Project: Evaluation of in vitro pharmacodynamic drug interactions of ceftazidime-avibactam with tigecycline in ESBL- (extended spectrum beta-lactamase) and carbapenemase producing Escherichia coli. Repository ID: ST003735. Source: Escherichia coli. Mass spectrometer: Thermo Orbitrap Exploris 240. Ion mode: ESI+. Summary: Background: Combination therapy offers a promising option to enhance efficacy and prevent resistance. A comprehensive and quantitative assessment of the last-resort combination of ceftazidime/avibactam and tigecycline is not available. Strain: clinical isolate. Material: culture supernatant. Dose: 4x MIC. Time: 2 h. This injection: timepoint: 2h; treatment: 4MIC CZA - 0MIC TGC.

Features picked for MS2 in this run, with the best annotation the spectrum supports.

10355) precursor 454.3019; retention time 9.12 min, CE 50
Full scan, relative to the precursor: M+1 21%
70.0650 100 <C4H8N+>, 84.0806 16 <C5H10N+>, 86.0963 12 <C5H12N+>, 98.0597 2, 129.1021 8 <C6H13N2O+>,
130.0861 6 <C6H12NO2+>, 147.1125 10 <C6H15N2O2+>, 183.1491 9 <C10H19N2O+>, 226.1560 5, 244.1652 30 <C11H22N3O3+>,
341.2169 6
-> C22H40N5O5+; most likely C22H39N5O5 as [M+H]+. No structure assigned. Likely class: Polypeptides.
Ranked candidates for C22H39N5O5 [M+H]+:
- CCC(C)C(N)C(=O)N1CCCC1C(=O)N1CCCC1C(=O)NC(CCCCN)C(=O)O (in silico): 0.20
- other: 0.80

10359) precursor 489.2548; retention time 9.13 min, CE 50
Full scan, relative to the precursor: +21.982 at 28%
69.0696 9 <C5H9+>, 70.0650 59 <C4H8N+>, 72.0808 65 <C4H10N+>, 84.0442 22 <C4H6NO+>, 86.0963 100 <C5H12N+>,
102.0550 18 <C4H8NO2+>, 120.0800 9 <C8H10N+>, 147.9346 8, 148.0604 13 <C5H10NO4+>, 169.0707 8 <C5H13O6+>,
201.1225 15 <C9H17N2O3+>, 215.1383 10 <C10H19N2O3+>, 276.0701 10, 480.6920 9
-> C21H37N4O9+; most likely C21H36N4O9 as [M+H]+. No structure assigned. Likely class: Polypeptides.

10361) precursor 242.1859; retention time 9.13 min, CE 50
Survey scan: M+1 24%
68.0498 14 <C4H6N+>, 70.0647 16 <C4H8N+>, 84.0807 100 <C5H10N+>, 85.0396 28 <C3H5N2O+>, 86.0964 52 <C5H12N+>,
112.0759 34 <C6H10NO+>, 113.0350 25 <C4H5N2O2+>, 113.1070 25 <C6H13N2+>, 141.1021 52 <C7H13N2O+>, 169.0956 13,
197.1650 36 <C11H21N2O+>, 225.1306 16, 225.1602 90 <C12H21N2O2+>, 242.1870 18 <C12H24N3O2+ (precursor)>
-> C12H24N3O2+; most likely C12H23N3O2 as [M+H]+. No structure assigned.
Ranked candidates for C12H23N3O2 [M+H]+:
- 3-(4-aminobutyl)-6-(2-methylpropyl)piperazine-2,5-dione, CC(C)CC1NC(=O)C(CCCCN)NC1=O: 0.22
- 3-(4-aminobutyl)-6-[(2S)-butan-2-yl]piperazine-2,5-dione, CCC(C)C1NC(=O)C(CCCCN)NC1=O (in silico): 0.10
- other: 0.68

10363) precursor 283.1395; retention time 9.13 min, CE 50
56.0494 23 <C3H6N+>, 74.0599 61 <C3H8NO+>, 82.0650 7 <C5H8N+>, 95.0604 15 <C5H7N2+>, 110.0711 100 <C5H8N3+>,
123.0442 8 <C7H7O2+>, 136.0758 32 <C8H10NO+>, 138.1030 11 <C7H12N3+>, 152.0317 13 <C5H4N4O2+•>, 156.0773 22 <C6H10N3O2+>,
165.0543 14 <C9H9O3+>, 170.0426 26 <C5H6N4O3+•>, 182.0815 9 <C9H12NO3+>, 193.1083 11 <C9H13N4O+>
-> Composition C12H19N4O4+; not identified further. Another ion of the same compound would help confirm this.

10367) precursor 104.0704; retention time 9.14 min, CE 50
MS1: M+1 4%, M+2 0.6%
56.0494 100 <C3H6N+>, 57.0334 8 <C3H5O+>, 61.0106 3, 74.0599 8 <C3H8NO+>, 104.0705 16 <C4H10NO2+ (precursor)>
-> Composition C4H10NO2+; not identified further.

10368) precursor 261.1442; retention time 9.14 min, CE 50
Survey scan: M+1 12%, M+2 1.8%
69.0698 15 <C5H9+>, 84.0443 5 <C4H6NO+>, 86.0963 100 <C5H12N+>, 102.0549 2 <C4H8NO2+>, 130.0499 3 <C5H8NO3+>,
148.0603 7 <C5H10NO4+>
-> C11H20N2O5, [M+H]+: Leu-Glu or an isomer (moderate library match). CC(C)CC(N)C(=O)NC(CCC(=O)O)C(=O)O Alternative with the same formula: Isoleucylglutamate (CCC(C)C(N)C(=O)NC(CCC(=O)O)C(=O)O). Class: Carboxylic acids and derivatives.

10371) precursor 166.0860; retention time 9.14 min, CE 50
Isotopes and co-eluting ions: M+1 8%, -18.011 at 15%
56.0494 10, 74.0235 16, 75.0260 3, 79.0540 2 <C6H7+>, 93.0697 3 <C7H9+>,
102.0550 3, 103.0542 14 <C8H7+>, 107.0490 3 <C7H7O+>, 120.0806 100 <C8H10N+>
-> Putatively Phenylalanine (C9H11NO2, [M+H]+): NC(Cc1ccccc1)C(=O)O. (Carboxylic acids and derivatives)

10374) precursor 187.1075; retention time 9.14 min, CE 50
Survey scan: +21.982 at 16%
44.0495 4 <C2H6N+>, 44.9741 2, 56.0497 2 <C3H6N+>, 69.0694 3 <C5H9+>, 70.0650 100 <C4H8N+>,
74.0598 3 <C3H8NO+>, 84.0442 3 <C4H6NO+>, 101.0713 3 <C4H9N2O+>, 116.0708 7 <C5H10NO2+>, 142.1231 4,
175.9875 2, 187.1081 3 <C8H15N2O3+ (precursor)>
-> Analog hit: H-Pro-Val-OH | CC(C)C(NC(=O)C1CCCN1)C(=O)O | [M+H]+ | delta -28.0313 | -C2H4. So [M+H]+ of C8H14N2O3. The formula is firmer than the structure.

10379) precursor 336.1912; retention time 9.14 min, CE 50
58.0651 44 <C3H8N+>, 70.0651 21 <C4H8N+>, 82.0649 16 <C5H8N+>, 84.0806 100 <C5H10N+>, 110.0965 49 <C7H12N+>
-> C17H26N3O4+; most likely C17H25N3O4 as [M+H]+. No structure assigned.

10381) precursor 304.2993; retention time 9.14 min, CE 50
58.0650 40 <C3H8N+>, 72.0807 3, 91.0541 100 <C7H7+>, 212.2368 19 <C14H30N+>, 254.0966 3,
279.3510 3, 304.2993 31 <C21H38N+ (precursor)>
-> Benzododecinium, CCCCCCCCCCCC[N+](C)(C)Cc1ccccc1 or a close isomer (C21H38N, [M]+). Likely class: Benzene and substituted derivatives.
Ranked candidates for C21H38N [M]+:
- Benzododecinium, CCCCCCCCCCCC[N+](C)(C)Cc1ccccc1: 0.97
- other: 0.03

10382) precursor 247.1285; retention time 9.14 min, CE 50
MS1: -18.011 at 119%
69.0698 10 <C5H9+>, 70.0650 65 <C4H8N+>, 72.0806 6 <C4H10N+>, 74.0237 9 <C2H4NO2+>, 86.0963 100 <C5H12N+>,
158.0602 9 <C10H8NO+>, 187.1109 7
-> Composition C10H19N2O5+; not identified further. Likely class: Carboxylic acids and derivatives. May be an in-source fragment.

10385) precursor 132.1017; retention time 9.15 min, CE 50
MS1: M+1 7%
41.0385 6 <C3H5+>, 43.0542 4 <C3H7+>, 44.0494 13 <C2H6N+>, 56.0494 4, 57.0335 10 <C3H5O+>,
58.0288 4 <C2H4NO+>, 58.0651 5 <C3H8N+>, 68.0494 25 <C4H6N+>, 69.0699 5 <C5H9+>, 86.0599 78 <C4H8NO+>,
86.0963 100 <C5H12N+>, 114.0555 2, 132.1008 2 <C6H14NO2+ (precursor)>
-> Composition C6H14NO2+; not identified further. May be an in-source fragment.
